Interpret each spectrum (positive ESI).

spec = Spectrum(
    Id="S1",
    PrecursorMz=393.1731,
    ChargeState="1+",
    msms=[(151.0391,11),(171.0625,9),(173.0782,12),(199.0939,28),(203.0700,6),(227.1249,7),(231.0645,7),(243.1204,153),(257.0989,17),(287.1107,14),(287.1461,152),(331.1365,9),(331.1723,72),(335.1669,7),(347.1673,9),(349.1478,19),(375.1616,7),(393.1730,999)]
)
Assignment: Ion C15H30NaO10+, likely [M+Na]+ of C15H30O10; structure open. (p = 0.98). It comes off at 2.1 min.
Peak formulas, by exact mass: 151.0391 C8H7O3+ | 171.0625 C6H12NaO4+ | 173.0782 C6H14NaO4+ | 199.0939 C8H16NaO4+ | 227.1249 C10H20NaO4+ | 243.1204 C10H20NaO5+ | 257.0989 C10H18NaO6+ | 287.1107 C11H20NaO7+ | 287.1461 C12H24NaO6+ | 331.1365 C13H24NaO8+ | 331.1723 C14H28NaO7+ | 335.1669 C13H28NaO8+ | 347.1673 C14H28NaO8+ | 375.1616 C15H28NaO9+ | 393.1730 C15H30NaO10+ precursor
Candidates for C15H30O10 [M+Na]+, with the chance of each: O=C(O)OCCOCCOCCOCCOCCOCCOCCO, p=0.11 | O=C(O)C(O)COCCOCCOCCOCCOCCOCCO (in silico), p=0.07 | not listed, p=0.82

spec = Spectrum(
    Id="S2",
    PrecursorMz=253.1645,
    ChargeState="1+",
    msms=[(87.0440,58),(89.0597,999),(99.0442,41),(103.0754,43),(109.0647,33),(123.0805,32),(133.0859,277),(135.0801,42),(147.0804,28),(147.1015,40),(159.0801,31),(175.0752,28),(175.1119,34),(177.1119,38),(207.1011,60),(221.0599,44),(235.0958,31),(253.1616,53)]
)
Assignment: Ion C11H25O6+, likely [M+H]+ of C11H24O6; structure open. (p = 0.91). It comes off at 1.9 min.
Peak formulas, by exact mass: 87.0440 C4H7O2+ | 89.0597 C4H9O2+ | 99.0442 C5H7O2+ | 103.0754 C5H11O2+ | 133.0859 C6H13O3+ | 135.0801 C9H11O+ | 147.1015 C7H15O3+ | 253.1616 C11H25O6+ precursor

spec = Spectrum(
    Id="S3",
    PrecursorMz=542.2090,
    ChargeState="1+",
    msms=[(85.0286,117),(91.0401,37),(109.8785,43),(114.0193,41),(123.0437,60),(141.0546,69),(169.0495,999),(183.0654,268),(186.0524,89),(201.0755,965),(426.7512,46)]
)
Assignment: Ion C21H36NO15+, likely [M+NH4]+ of C21H32O15; structure open. (p = 1.00). It comes off at 1.7 min.
Peak formulas, by exact mass: 85.0286 C4H5O2+ | 123.0437 C7H7O2+ | 141.0546 C7H9O3+ | 169.0495 C8H9O4+ | 183.0654 C9H11O4+ | 201.0755 C9H13O5+
Candidates for C21H32O15 [M+NH4]+, with the chance of each: COc1cc(OC2OC(CO)C(O)C(O)C2O)c(OC)c(OC)c1OC1OC(CO)C(O)C(O)C1O (in silico), p=0.13 | COc1cc(OC)c(OC2OC(CO)C(O)C(O)C2O)c(OC)c1OC1OC(CO)C(O)C(O)C1O (in silico), p=0.03 | not listed, p=0.84

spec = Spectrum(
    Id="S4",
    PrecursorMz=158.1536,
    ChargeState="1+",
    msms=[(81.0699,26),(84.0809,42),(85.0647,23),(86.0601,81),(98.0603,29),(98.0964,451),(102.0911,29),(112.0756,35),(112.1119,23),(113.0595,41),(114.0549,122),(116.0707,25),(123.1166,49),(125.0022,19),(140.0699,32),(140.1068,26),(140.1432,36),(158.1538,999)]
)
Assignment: Ion C9H20NO+, likely [M+H]+ of C9H19NO; structure open. (p = 0.93). It comes off at 0.5 min.
Peak formulas, by exact mass: 81.0699 C6H9+ | 84.0809 C5H10N+ | 85.0647 C5H9O+ | 86.0601 C4H8NO+ | 98.0964 C6H12N+ | 102.0911 C5H12NO+ | 112.1119 C7H14N+ | 123.1166 C9H15+ | 140.1432 C9H18N+ | 158.1538 C9H20NO+ precursor

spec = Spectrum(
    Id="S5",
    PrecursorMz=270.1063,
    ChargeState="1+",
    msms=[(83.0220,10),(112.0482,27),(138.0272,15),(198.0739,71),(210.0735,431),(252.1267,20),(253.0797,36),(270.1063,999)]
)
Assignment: Ion C9H17N3NaO5+, likely [M+Na]+ of C9H17N3O5; structure open. (p = 0.97). It comes off at 1.9 min.
Peak formulas, by exact mass: 198.0739 C7H13NNaO4+ | 210.0735 C8H13NNaO4+ | 253.0797 C9H14N2NaO5+ | 270.1063 C9H17N3NaO5+ precursor

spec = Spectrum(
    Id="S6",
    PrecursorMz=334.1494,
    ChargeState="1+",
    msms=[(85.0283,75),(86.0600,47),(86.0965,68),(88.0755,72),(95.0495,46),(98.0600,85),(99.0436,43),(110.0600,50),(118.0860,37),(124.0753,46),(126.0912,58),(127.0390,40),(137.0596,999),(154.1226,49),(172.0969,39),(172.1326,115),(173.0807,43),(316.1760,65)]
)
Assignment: Composition C14H24NO8+; not identified further. (p = 0.98). It comes off at 0.5 min.
Peak formulas, by exact mass: 85.0283 C4H5O2+ | 86.0600 C4H8NO+ | 86.0965 C5H12N+ | 88.0755 C4H10NO+ | 95.0495 C6H7O+ | 98.0600 C5H8NO+ | 99.0436 C5H7O2+ | 110.0600 C6H8NO+ | 124.0753 C7H10NO+ | 126.0912 C7H12NO+ | 137.0596 C8H9O2+ | 154.1226 C9H16NO+ | 172.1326 C9H18NO2+ | 173.0807 C8H13O4+

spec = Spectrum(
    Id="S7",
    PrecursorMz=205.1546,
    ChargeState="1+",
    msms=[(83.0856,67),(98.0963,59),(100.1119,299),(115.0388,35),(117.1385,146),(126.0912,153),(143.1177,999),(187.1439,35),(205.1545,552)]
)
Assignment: Composition C9H21N2O3+; not identified further. Likely class: Carboxylic acids and derivatives. (p = 1.00). It comes off at 0.5 min.
Peak formulas, by exact mass: 83.0856 C6H11+ | 98.0963 C6H12N+ | 100.1119 C6H14N+ | 117.1385 C6H17N2+ | 126.0912 C7H12NO+ | 143.1177 C7H15N2O+ | 205.1545 C9H21N2O3+ precursor

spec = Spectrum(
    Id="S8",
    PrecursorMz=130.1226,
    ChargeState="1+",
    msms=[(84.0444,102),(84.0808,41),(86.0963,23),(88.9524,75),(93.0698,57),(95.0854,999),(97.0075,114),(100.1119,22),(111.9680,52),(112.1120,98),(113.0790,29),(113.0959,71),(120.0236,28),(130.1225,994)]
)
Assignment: Composition C7H16NO+; not identified further. (p = 1.00). It comes off at 1.2 min.
Peak formulas, by exact mass: 84.0808 C5H10N+ | 95.0854 C7H11+ | 112.1120 C7H14N+ | 113.0959 C7H13O+ | 130.1225 C7H16NO+ precursor

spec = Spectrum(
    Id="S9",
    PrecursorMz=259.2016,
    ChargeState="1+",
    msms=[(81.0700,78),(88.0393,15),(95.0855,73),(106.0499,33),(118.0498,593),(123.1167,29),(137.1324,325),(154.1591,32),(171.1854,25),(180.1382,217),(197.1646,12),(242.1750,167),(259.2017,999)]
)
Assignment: Formula only (level 4): C13H26N2O3, [M+H]+. It comes off at 2.2 min.
Peak formulas, by exact mass: 81.0700 C6H9+ | 95.0855 C7H11+ | 106.0499 C3H8NO3+ | 118.0498 C4H8NO3+ | 123.1167 C9H15+ | 137.1324 C10H17+ | 154.1591 C10H20N+ | 171.1854 C10H23N2+ | 180.1382 C11H18NO+ | 242.1750 C13H24NO3+ | 259.2017 C13H27N2O3+ precursor

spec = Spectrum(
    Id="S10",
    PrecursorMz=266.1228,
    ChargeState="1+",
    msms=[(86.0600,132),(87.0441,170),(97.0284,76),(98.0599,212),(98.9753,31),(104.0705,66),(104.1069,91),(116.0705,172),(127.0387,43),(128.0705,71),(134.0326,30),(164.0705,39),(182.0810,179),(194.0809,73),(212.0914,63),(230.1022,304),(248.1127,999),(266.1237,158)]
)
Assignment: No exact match. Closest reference: a known compound, O=CC(NCC(O)C(O)CO)C(O)C(O)C(O)CO ([M+H]+ 284.1340), shifted by -18.0106 (-H2O). That gives C10H20NO7+. Treat the relationship as a lead only. It comes off at 0.3 min.
Peak formulas, by exact mass: 86.0600 C4H8NO+ | 87.0441 C4H7O2+ | 97.0284 C5H5O2+ | 98.0599 C5H8NO+ | 104.0705 C4H10NO2+ | 116.0705 C5H10NO2+ | 127.0387 C6H7O3+ | 128.0705 C6H10NO2+ | 164.0705 C9H10NO2+ | 182.0810 C9H12NO3+ | 194.0809 C10H12NO3+ | 212.0914 C10H14NO4+ | 230.1022 C10H16NO5+ | 248.1127 C10H18NO6+ | 266.1237 C10H20NO7+ precursor

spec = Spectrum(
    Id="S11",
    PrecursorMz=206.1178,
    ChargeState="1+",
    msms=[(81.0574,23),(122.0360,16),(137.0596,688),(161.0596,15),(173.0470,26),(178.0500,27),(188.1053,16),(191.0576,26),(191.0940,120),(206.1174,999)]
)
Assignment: Composition C12H16NO2+; not identified further. (p = 0.97). It comes off at 1.2 min.
Peak formulas, by exact mass: 137.0596 C8H9O2+ | 191.0940 C11H13NO2+• | 206.1174 C12H16NO2+ precursor

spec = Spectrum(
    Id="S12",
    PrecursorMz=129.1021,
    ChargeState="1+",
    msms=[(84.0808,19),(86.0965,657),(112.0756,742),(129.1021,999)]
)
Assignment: Ion C6H13N2O+, likely [M+H]+ of C6H12N2O; structure open. (p = 0.95). It comes off at 1.1 min.
Peak formulas, by exact mass: 86.0965 C5H12N+ | 112.0756 C6H10NO+ | 129.1021 C6H13N2O+ precursor
Candidates for C6H12N2O [M+H]+, with the chance of each: piperidine-1-carboxamide, NC(=O)N1CCCCC1, p=0.45 | 4-methyl-1,3-diazepan-2-one, CC1CCCNC(=O)N1, p=0.06 | 1,3-diazocan-2-one, O=C1NCCCCCN1, p=0.03 | not listed, p=0.46

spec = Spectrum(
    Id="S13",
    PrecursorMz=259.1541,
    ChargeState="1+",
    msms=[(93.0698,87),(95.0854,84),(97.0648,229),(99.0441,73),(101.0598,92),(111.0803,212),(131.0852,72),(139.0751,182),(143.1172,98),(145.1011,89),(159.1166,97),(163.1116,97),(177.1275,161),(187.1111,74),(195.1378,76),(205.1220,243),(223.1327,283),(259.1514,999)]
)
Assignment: No annotation. It comes off at 2.5 min.

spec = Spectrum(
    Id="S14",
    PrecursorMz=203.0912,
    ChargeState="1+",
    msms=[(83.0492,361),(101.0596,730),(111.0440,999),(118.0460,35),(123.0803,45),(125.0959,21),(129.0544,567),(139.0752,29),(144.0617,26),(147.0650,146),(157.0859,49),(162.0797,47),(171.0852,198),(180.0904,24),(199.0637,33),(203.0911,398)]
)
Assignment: Ion C9H15O5+, likely [M+H]+ of C9H14O5; structure open. (p = 0.71). It comes off at 0.9 min.
Peak formulas, by exact mass: 83.0492 C5H7O+ | 101.0596 C5H9O2+ | 111.0440 C6H7O2+ | 123.0803 C8H11O+ | 129.0544 C6H9O3+ | 147.0650 C6H11O4+ | 157.0859 C8H13O3+ | 203.0911 C9H15O5+ precursor
Candidates, with the chance of each: 6-(2,3-dihydroxypropoxy)-6-oxohexanoic acid, O=C(O)CCCCC(=O)OCC(O)CO as [M+H-H2O]+, p=0.09 | 6-(oxiran-2-ylmethoxy)-6-oxohexanoic acid, O=C(O)CCCCC(=O)OCC1CO1 as [M+H]+, p=0.03 | O=C1CCCCC(=O)OCC(O)CO1 as [M+H]+ (in silico), p=0.03 | not listed, p=0.85

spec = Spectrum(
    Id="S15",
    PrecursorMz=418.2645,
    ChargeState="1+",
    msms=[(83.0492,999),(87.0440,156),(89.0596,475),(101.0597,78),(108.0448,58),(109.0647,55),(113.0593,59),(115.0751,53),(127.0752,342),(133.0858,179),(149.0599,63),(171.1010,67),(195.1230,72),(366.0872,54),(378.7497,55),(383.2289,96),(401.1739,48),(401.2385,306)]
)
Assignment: Ion C17H40NO10+, likely [M+NH4]+ of C17H36O10; structure open. (p = 0.96). It comes off at 2.3 min.
Peak formulas, by exact mass: 83.0492 C5H7O+ | 87.0440 C4H7O2+ | 89.0596 C4H9O2+ | 101.0597 C5H9O2+ | 109.0647 C7H9O+ | 113.0593 C6H9O2+ | 115.0751 C6H11O2+ | 127.0752 C7H11O2+ | 133.0858 C6H13O3+ | 149.0599 C9H9O2+ | 171.1010 C9H15O3+ | 195.1230 C8H19O5+ | 383.2289 C17H35O9+ | 401.2385 C17H37O10+

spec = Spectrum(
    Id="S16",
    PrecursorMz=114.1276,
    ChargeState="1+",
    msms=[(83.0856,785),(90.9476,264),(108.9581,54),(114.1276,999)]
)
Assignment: Composition C7H16N+; not identified further. (p = 1.00). It comes off at 0.5 min.
Peak formulas, by exact mass: 83.0856 C6H11+ | 114.1276 C7H16N+ precursor

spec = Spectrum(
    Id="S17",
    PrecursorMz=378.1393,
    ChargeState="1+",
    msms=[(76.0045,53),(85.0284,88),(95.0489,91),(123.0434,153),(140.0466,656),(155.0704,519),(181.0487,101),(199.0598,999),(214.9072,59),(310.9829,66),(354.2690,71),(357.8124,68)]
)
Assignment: Glucosyringic acid, COc1cc(C(=O)O)cc(OC)c1OC1OC(CO)C(O)C(O)C1O or a close isomer (C15H20O10, [M+NH4]+). (p = 0.92). It comes off at 0.8 min.
Peak formulas, by exact mass: 85.0284 C4H5O2+ | 95.0489 C6H7O+ | 123.0434 C7H7O2+ | 140.0466 C7H8O3+• | 155.0704 C8H11O3+ | 181.0487 C9H9O4+ | 199.0598 C9H11O5+
Candidates for C15H20O10 [M+NH4]+, with the chance of each: Glucosyringic acid, COc1cc(C(=O)O)cc(OC)c1OC1OC(CO)C(O)C(O)C1O, p=0.39 | Benzoic acid + 1O, 2MeO, O-Hex, COc1cc(C(=O)OC2OC(CO)C(O)C(O)C2O)cc(OC)c1O, p=0.12 | not listed, p=0.49

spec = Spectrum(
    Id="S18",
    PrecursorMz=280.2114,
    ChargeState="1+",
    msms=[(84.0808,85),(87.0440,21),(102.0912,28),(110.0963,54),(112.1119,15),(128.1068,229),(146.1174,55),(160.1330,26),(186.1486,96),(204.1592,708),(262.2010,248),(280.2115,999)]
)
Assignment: Ion C13H30NO5+, likely [M+H]+ of C13H29NO5; structure open. (p = 0.92). It comes off at 0.5 min.
Peak formulas, by exact mass: 84.0808 C5H10N+ | 110.0963 C7H12N+ | 128.1068 C7H14NO+ | 146.1174 C7H16NO2+ | 186.1486 C10H20NO2+ | 204.1592 C10H22NO3+ | 262.2010 C13H28NO4+ | 280.2115 C13H30NO5+ precursor

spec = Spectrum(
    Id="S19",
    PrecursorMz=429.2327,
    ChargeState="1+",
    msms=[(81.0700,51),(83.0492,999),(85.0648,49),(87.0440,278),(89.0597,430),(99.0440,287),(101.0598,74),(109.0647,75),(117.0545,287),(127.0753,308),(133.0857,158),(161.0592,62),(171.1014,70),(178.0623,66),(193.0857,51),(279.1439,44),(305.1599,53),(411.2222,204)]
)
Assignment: Ion C18H37O11+, likely [M+H]+ of C18H36O11; structure open. (p = 0.92). It comes off at 2.4 min.
Peak formulas, by exact mass: 81.0700 C6H9+ | 83.0492 C5H7O+ | 85.0648 C5H9O+ | 87.0440 C4H7O2+ | 89.0597 C4H9O2+ | 99.0440 C5H7O2+ | 101.0598 C5H9O2+ | 109.0647 C7H9O+ | 117.0545 C5H9O3+ | 127.0753 C7H11O2+ | 133.0857 C6H13O3+ | 161.0592 C10H9O2+ | 171.1014 C9H15O3+ | 193.0857 C11H13O3+ | 279.1439 C12H23O7+ | 411.2222 C18H35O10+

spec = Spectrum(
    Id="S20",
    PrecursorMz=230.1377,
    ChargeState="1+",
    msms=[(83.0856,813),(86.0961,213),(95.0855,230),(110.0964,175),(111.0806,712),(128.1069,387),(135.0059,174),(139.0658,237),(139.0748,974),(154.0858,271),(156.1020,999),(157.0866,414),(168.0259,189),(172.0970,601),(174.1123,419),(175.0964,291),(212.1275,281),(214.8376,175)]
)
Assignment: Composition C11H20NO4+; not identified further. (p = 0.99). It comes off at 1.9 min.
Peak formulas, by exact mass: 83.0856 C6H11+ | 86.0961 C5H12N+ | 95.0855 C7H11+ | 110.0964 C7H12N+ | 111.0806 C7H11O+ | 128.1069 C7H14NO+ | 139.0748 C8H11O2+ | 154.0858 C8H12NO2+ | 156.1020 C8H14NO2+ | 157.0866 C8H13O3+ | 172.0970 C8H14NO3+ | 174.1123 C8H16NO3+ | 175.0964 C8H15O4+ | 212.1275 C11H18NO3+

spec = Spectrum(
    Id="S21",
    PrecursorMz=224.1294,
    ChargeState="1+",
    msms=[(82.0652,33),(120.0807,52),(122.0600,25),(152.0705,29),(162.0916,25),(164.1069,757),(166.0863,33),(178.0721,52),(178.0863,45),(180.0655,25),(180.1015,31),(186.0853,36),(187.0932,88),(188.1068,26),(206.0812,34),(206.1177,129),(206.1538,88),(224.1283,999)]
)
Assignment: Composition C12H18NO3+; not identified further. (p = 0.91). It comes off at 0.6 min.
Peak formulas, by exact mass: 82.0652 C5H8N+ | 120.0807 C8H10N+ | 164.1069 C10H14NO+ | 166.0863 C9H12NO2+ | 178.0863 C10H12NO2+ | 180.1015 C10H14NO2+ | 206.1177 C12H16NO2+ | 224.1283 C12H18NO3+ precursor

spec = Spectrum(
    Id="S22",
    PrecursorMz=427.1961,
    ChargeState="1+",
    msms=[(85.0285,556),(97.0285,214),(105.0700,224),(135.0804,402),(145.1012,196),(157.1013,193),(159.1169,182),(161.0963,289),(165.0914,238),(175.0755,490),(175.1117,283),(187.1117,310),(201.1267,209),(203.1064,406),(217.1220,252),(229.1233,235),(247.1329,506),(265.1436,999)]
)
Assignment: Ion C21H31O9+, likely [M+H]+ of C21H30O9; structure open. (p = 0.95). It comes off at 1.6 min.
Peak formulas, by exact mass: 85.0285 C4H5O2+ | 97.0285 C5H5O2+ | 105.0700 C8H9+ | 135.0804 C9H11O+ | 145.1012 C11H13+ | 157.1013 C12H13+ | 159.1169 C12H15+ | 161.0963 C11H13O+ | 165.0914 C10H13O2+ | 175.0755 C11H11O2+ | 175.1117 C12H15O+ | 187.1117 C13H15O+ | 201.1267 C14H17O+ | 203.1064 C13H15O2+ | 217.1220 C14H17O2+ | 247.1329 C15H19O3+ | 265.1436 C15H21O4+

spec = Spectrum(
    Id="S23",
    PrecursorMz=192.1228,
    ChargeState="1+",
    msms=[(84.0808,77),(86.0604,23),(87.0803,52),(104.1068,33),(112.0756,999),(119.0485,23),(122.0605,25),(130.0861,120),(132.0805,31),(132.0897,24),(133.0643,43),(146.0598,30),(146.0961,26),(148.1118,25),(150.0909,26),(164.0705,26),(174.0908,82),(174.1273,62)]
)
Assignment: Composition C8H18NO4+; not identified further. (p = 0.95). It comes off at 0.8 min.
Peak formulas, by exact mass: 84.0808 C5H10N+ | 87.0803 C5H11O+ | 112.0756 C6H10NO+ | 130.0861 C6H12NO2+
Candidates for C8H17NO4 [M+H]+, with the chance of each: 4-[2-(2-hydroxyethoxy)ethylamino]butanoic acid, O=C(O)CCCNCCOCCO, p=0.17 | not listed, p=0.83

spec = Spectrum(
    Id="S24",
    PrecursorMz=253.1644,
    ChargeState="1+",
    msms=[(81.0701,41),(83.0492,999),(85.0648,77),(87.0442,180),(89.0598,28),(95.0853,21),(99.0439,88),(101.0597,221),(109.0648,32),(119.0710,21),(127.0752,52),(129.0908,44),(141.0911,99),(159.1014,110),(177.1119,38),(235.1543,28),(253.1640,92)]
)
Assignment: Ion C11H25O6+, likely [M+H]+ of C11H24O6; structure open. (p = 0.94). It comes off at 1.5 min.
Peak formulas, by exact mass: 81.0701 C6H9+ | 83.0492 C5H7O+ | 85.0648 C5H9O+ | 87.0442 C4H7O2+ | 99.0439 C5H7O2+ | 101.0597 C5H9O2+ | 127.0752 C7H11O2+ | 129.0908 C7H13O2+ | 141.0911 C8H13O2+ | 159.1014 C8H15O3+ | 253.1640 C11H25O6+ precursor

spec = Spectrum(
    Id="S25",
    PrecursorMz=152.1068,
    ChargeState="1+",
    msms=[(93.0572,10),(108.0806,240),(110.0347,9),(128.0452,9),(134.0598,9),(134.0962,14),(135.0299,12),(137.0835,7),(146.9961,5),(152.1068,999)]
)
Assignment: Composition C9H14NO+; not identified further. (p = 1.00). It comes off at 0.4 min.
Peak formulas, by exact mass: 108.0806 C7H10N+ | 134.0962 C9H12N+ | 152.1068 C9H14NO+ precursor

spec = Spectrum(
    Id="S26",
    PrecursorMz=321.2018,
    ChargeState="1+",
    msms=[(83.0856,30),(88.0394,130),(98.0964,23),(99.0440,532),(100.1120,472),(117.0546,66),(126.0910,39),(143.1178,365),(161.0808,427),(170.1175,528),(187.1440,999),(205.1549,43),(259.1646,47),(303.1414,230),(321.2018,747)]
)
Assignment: Ion C14H29N2O6+, likely [M+H]+ of C14H28N2O6; structure open. (p = 0.95). It comes off at 1.9 min.
Peak formulas, by exact mass: 88.0394 C3H6NO2+ | 99.0440 C5H7O2+ | 100.1120 C6H14N+ | 117.0546 C5H9O3+ | 143.1178 C7H15N2O+ | 161.0808 C7H13O4+ | 170.1175 C9H16NO2+ | 187.1440 C9H19N2O2+ | 205.1549 C9H21N2O3+ | 259.1646 C12H23N2O4+ | 321.2018 C14H29N2O6+ precursor

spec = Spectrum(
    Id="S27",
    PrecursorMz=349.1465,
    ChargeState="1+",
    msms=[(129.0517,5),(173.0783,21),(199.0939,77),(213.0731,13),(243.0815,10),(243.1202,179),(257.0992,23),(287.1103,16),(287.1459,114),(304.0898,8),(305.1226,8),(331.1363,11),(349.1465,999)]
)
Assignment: Ion C13H26NaO9+, likely [M+Na]+ of C13H26O9; structure open. (p = 0.96). It comes off at 1.2 min.
Peak formulas, by exact mass: 173.0783 C6H14NaO4+ | 199.0939 C8H16NaO4+ | 213.0731 C8H14NaO5+ | 243.1202 C10H20NaO5+ | 257.0992 C10H18NaO6+ | 287.1103 C11H20NaO7+ | 287.1459 C12H24NaO6+ | 331.1363 C13H24NaO8+ | 349.1465 C13H26NaO9+ precursor
Candidates for C13H26O9 [M+Na]+, with the chance of each: O=C(O)OCCOCCOCCOCCOCCOCCO, p=0.16 | not listed, p=0.84

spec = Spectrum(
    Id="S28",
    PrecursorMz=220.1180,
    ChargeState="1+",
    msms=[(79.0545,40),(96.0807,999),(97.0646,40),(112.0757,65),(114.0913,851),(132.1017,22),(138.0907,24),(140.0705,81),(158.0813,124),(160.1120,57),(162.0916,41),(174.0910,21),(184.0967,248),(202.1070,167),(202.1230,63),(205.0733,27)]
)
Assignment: Ion C9H18NO5+, likely [M+H]+ of C9H17NO5; structure open. (p = 0.95). It comes off at 1.9 min.
Peak formulas, by exact mass: 96.0807 C6H10N+ | 97.0646 C6H9O+ | 112.0757 C6H10NO+ | 114.0913 C6H12NO+ | 140.0705 C7H10NO2+ | 158.0813 C7H12NO3+ | 184.0967 C9H14NO3+ | 202.1070 C9H16NO4+

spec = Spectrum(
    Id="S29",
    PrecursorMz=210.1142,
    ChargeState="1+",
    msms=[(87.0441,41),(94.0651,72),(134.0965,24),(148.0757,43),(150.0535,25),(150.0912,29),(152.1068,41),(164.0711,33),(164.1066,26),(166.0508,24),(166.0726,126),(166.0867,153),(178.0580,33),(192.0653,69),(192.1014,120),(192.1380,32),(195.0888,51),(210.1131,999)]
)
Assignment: Composition C11H16NO3+; not identified further. (p = 0.92). It comes off at 0.4 min.
Peak formulas, by exact mass: 87.0441 C4H7O2+ | 94.0651 C6H8N+ | 134.0965 C9H12N+ | 148.0757 C9H10NO+ | 150.0912 C9H12NO+ | 152.1068 C9H14NO+ | 164.0711 C9H10NO2+ | 164.1066 C10H14NO+ | 166.0867 C9H12NO2+ | 192.1014 C11H14NO2+ | 195.0888 C10H13NO3+• | 210.1131 C11H16NO3+ precursor

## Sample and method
Source given for the study: Homo sapiens
MS platform: Q Exactive
Preparation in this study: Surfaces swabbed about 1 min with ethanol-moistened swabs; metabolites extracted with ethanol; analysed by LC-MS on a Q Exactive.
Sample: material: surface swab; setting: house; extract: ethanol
Data set: Homechem LCMS data
